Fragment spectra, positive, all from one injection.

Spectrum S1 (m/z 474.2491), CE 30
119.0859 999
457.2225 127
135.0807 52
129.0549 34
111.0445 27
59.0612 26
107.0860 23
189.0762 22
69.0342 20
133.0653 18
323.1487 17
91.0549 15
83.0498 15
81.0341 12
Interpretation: Ion C26H36NO7+, likely [M+NH4]+ of C26H32O7; structure open. (p = 0.76).
Assigned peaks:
- 119.0859 C9H11+
- 135.0807 C9H11O+
- 457.2225 C26H33O7+ (NH3 lost)
Chance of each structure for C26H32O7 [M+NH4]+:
- 0.14 CC(=O)OCC(O)C1OC(c2ccc(C)c(C)c2)OC2COC(c3ccc(C)c(C)c3)OC21 (in silico)
- 0.86 none of these

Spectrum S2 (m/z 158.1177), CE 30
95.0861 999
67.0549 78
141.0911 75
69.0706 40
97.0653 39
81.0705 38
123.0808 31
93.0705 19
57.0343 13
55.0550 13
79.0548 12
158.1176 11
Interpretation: Ion formula C8H16NO2+; adduct and structure open. (p = 1.00).
Assigned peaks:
- 67.0549 C5H7+ (C3H9NO2 lost)
- 69.0706 C5H9+ (C3H7NO2 lost)
- 95.0861 C7H11+ (CH5NO2 lost)
- 141.0911 C8H13O2+ (NH3 lost)
- 158.1176 C8H16NO2+ (precursor)

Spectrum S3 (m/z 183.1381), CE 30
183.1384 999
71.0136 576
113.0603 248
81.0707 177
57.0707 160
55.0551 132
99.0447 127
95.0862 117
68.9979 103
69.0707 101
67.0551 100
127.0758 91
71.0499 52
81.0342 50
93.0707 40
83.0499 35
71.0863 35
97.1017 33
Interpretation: Ion C11H19O2+, likely [M+H]+ of C11H18O2; structure open. (p = 0.96).
Assigned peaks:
- 55.0551 C4H7+
- 57.0707 C4H9+
- 67.0551 C5H7+
- 68.9979 C3HO2+
- 69.0707 C5H9+
- 71.0136 C3H3O2+
- 71.0499 C4H7O+
- 71.0863 C5H11+
- 81.0342 C5H5O+
- 81.0707 C6H9+
- 83.0499 C5H7O+
- 93.0707 C7H9+ (C4H10O2 lost)
- 95.0862 C7H11+ (C4H8O2 lost)
- 97.1017 C7H13+ (C4H6O2 lost)
- 99.0447 C5H7O2+ (C6H12 lost)
- 113.0603 C6H9O2+ (C5H10 lost)
- 127.0758 C7H11O2+ (C4H8 lost)
- 183.1384 C11H19O2+ (precursor)
Chance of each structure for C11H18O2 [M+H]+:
- 0.18 2-hexyl-2,3-dihydropyran-4-one, CCCCCCC1CC(=O)C=CO1
- 0.04 4-hexyl-3-hydroxycyclopent-2-en-1-one, CCCCCCC1CC(=O)C=C1O
- 0.04 3-methyl-2-pentyl-2,3-dihydropyran-4-one, CCCCCC1OC=CC(=O)C1C
- 0.04 2-methyl-2-pentyl-3H-pyran-4-one, CCCCCC1(C)CC(=O)C=CO1
- 0.70 none of these

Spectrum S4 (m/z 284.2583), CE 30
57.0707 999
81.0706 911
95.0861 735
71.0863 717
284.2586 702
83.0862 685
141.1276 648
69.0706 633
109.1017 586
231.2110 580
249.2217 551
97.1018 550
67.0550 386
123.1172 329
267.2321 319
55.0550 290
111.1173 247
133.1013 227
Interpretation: Ion formula C17H34NO2+; adduct and structure open. (p = 0.99).
Assigned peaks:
- 55.0550 C4H7+
- 57.0707 C4H9+
- 67.0550 C5H7+
- 69.0706 C5H9+
- 71.0863 C5H11+
- 81.0706 C6H9+
- 83.0862 C6H11+
- 95.0861 C7H11+
- 97.1018 C7H13+
- 109.1017 C8H13+
- 111.1173 C8H15+
- 123.1172 C9H15+
- 133.1013 C10H13+
- 141.1276 C9H17O+
- 231.2110 C17H27+ (2 H2O + NH3 lost)
- 249.2217 C17H29O+ (H2O + NH3 lost)
- 267.2321 C17H31O2+ (NH3 lost)
- 284.2586 C17H34NO2+ (precursor)

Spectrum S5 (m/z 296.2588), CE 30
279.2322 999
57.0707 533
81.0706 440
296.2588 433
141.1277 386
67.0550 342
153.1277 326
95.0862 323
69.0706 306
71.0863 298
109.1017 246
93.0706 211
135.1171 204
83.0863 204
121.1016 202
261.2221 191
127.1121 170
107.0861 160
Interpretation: Ion formula C18H34NO2+; adduct and structure open. (p = 1.00).
Assigned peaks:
- 57.0707 C4H9+
- 67.0550 C5H7+
- 69.0706 C5H9+
- 71.0863 C5H11+
- 81.0706 C6H9+
- 83.0863 C6H11+
- 93.0706 C7H9+
- 95.0862 C7H11+
- 107.0861 C8H11+
- 109.1017 C8H13+
- 121.1016 C9H13+
- 127.1121 C8H15O+
- 135.1171 C10H15+
- 141.1277 C9H17O+
- 153.1277 C10H17O+
- 261.2221 C18H29O+ (H2O + NH3 lost)
- 279.2322 C18H31O2+ (NH3 lost)
- 296.2588 C18H34NO2+ (precursor)
